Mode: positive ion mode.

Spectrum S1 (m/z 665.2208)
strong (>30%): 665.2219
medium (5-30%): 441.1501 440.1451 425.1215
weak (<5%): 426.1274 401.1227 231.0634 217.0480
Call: Likely formula C33H38O13 ([M+Na]+, ion C33H38NaO13+). Class: Furanoid lignans. Estimated probability 0.99. Retention time: 15.4 min.
Annotated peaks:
  665.2219 C33H38NaO13+ (precursor)
  440.1451 C22H25NaO8+•
  425.1215 C21H22NaO8+
  401.1227 C19H22NaO8+
  231.0634 C11H12NaO4+
  217.0480 C10H10NaO4+
Possible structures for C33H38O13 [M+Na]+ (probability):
  HDPP-syringaresinol, COc1cc(C(=O)C(CO)Oc2c(OC)cc(C3OCC4C(c5cc(OC)c(O)c(OC)c5)OCC34)cc2OC)cc(OC)c1O (in silico) (23%)
  not listed (77%)

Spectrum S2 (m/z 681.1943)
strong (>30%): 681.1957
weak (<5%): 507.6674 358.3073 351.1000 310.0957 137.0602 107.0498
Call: No annotation. Retention time: 15.4 min.

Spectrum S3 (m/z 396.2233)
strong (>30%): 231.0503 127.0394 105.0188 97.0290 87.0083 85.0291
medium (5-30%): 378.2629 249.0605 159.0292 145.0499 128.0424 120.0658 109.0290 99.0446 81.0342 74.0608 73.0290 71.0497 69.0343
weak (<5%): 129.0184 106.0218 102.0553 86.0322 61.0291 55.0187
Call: Likely formula C17H30O9 ([M+NH4]+, ion C17H34NO9+). Class: Fatty Acyls. Estimated probability 0.98. Retention time: 15.4 min.
Annotated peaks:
  159.0292 C6H7O5+
  145.0499 C6H9O4+
  129.0184 C5H5O4+
  127.0394 C6H7O3+
  109.0290 C6H5O2+
  105.0188 C3H5O4+
  99.0446 C5H7O2+
  97.0290 C5H5O2+
  87.0083 C3H3O3+
  85.0291 C4H5O2+
  81.0342 C5H5O+
  73.0290 C3H5O2+
  71.0497 C4H7O+
  69.0343 C4H5O+
  61.0291 C2H5O2+
  55.0187 C3H3O+
Possible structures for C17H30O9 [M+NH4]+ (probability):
  CCCCCCCCOC1OC(COC(=O)CC(=O)O)C(O)C(O)C1O (in silico) (17%)
  not listed (83%)

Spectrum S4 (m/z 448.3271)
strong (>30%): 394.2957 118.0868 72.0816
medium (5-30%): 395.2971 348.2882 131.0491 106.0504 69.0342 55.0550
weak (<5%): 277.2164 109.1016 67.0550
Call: Best ion formula, uncertain: C23H46NO7+. Estimated probability 0.51. Retention time: 15.4 min.
Annotated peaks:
  394.2957 C23H40NO4+
  131.0491 C9H7O+
  118.0868 C5H12NO2+
  109.1016 C8H13+
  106.0504 C3H8NO3+
  72.0816 C4H10N+
  69.0342 C4H5O+
  67.0550 C5H7+
  55.0550 C4H7+

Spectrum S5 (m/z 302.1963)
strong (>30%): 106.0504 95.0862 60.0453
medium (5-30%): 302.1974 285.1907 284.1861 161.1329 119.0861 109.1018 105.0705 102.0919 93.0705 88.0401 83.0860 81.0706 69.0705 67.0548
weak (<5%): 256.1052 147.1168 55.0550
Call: Likely formula C15H27NO5 ([M+H]+, ion C15H28NO5+). Estimated probability 0.96. Retention time: 15.4 min.
Annotated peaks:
  302.1974 C15H28NO5+ (precursor)
  284.1861 C15H26NO4+
  161.1329 C12H17+
  147.1168 C11H15+
  119.0861 C9H11+
  109.1018 C8H13+
  106.0504 C3H8NO3+
  105.0705 C8H9+
  102.0919 C5H12NO+
  95.0862 C7H11+
  93.0705 C7H9+
  88.0401 C3H6NO2+
  83.0860 C6H11+
  81.0706 C6H9+
  69.0705 C5H9+
  67.0548 C5H7+
  60.0453 C2H6NO+
  55.0550 C4H7+

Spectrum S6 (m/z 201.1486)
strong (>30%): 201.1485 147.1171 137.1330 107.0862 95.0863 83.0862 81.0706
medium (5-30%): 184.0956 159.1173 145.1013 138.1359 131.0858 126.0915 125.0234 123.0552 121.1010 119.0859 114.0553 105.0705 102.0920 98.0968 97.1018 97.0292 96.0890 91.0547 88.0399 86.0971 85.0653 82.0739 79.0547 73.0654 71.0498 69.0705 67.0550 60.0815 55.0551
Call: Likely formula C11H20O3 ([M+H]+, ion C11H21O3+). Estimated probability 0.97. Retention time: 15.5 min.
Annotated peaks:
  201.1485 C11H21O3+ (precursor)
  147.1171 C11H15+
  137.1330 C10H17+
  131.0858 C10H11+
  121.1010 C9H13+
  119.0859 C9H11+
  107.0862 C8H11+
  105.0705 C8H9+
  97.1018 C7H13+
  97.0292 C5H5O2+
  95.0863 C7H11+
  91.0547 C7H7+
  85.0653 C5H9O+
  83.0862 C6H11+
  81.0706 C6H9+
  79.0547 C6H7+
  73.0654 C4H9O+
  71.0498 C4H7O+
  69.0705 C5H9+
  67.0550 C5H7+
  55.0551 C4H7+

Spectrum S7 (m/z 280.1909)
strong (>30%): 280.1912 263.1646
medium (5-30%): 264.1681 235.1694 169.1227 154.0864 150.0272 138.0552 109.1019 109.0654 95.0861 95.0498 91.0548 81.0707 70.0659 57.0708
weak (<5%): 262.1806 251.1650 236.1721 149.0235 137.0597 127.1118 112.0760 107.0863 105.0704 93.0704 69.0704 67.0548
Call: The ion is C16H26NO3+. Estimated probability 0.99. Retention time: 15.5 min.
Annotated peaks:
  280.1912 C16H26NO3+ (precursor)
  263.1646 C16H23O3+
  262.1806 C16H24NO2+
  251.1650 C15H23O3+
  235.1694 C15H23O2+
  169.1227 C10H17O2+
  154.0864 C8H12NO2+
  149.0235 C8H5O3+
  138.0552 C7H8NO2+
  137.0597 C8H9O2+
  127.1118 C8H15O+
  112.0760 C6H10NO+
  109.1019 C8H13+
  109.0654 C7H9O+
  107.0863 C8H11+
  105.0704 C8H9+
  95.0861 C7H11+
  95.0498 C6H7O+
  93.0704 C7H9+
  91.0548 C7H7+
  81.0707 C6H9+
  70.0659 C4H8N+
  69.0704 C5H9+
  67.0548 C5H7+
  57.0708 C4H9+

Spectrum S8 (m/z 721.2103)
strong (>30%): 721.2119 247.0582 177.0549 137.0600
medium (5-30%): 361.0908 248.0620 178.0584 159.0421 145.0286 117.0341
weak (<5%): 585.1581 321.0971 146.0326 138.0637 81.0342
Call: Likely formula C35H38O15 ([M+Na]+, ion C35H38NaO15+). This ion alone may not settle the call. Estimated probability 0.91. Retention time: 15.5 min.
Annotated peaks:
  721.2119 C35H38NaO15+ (precursor)
  361.0908 C16H18NaO8+
  247.0582 C11H12NaO5+
  177.0549 C10H9O3+
  159.0421 C8H8NaO2+
  145.0286 C9H5O2+
  137.0600 C8H9O2+
  117.0341 C8H5O+
  81.0342 C5H5O+

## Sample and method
Organism or sample type: Cyrtopodium glutiniferum
Instrument: Q Exactive Plus
Preparation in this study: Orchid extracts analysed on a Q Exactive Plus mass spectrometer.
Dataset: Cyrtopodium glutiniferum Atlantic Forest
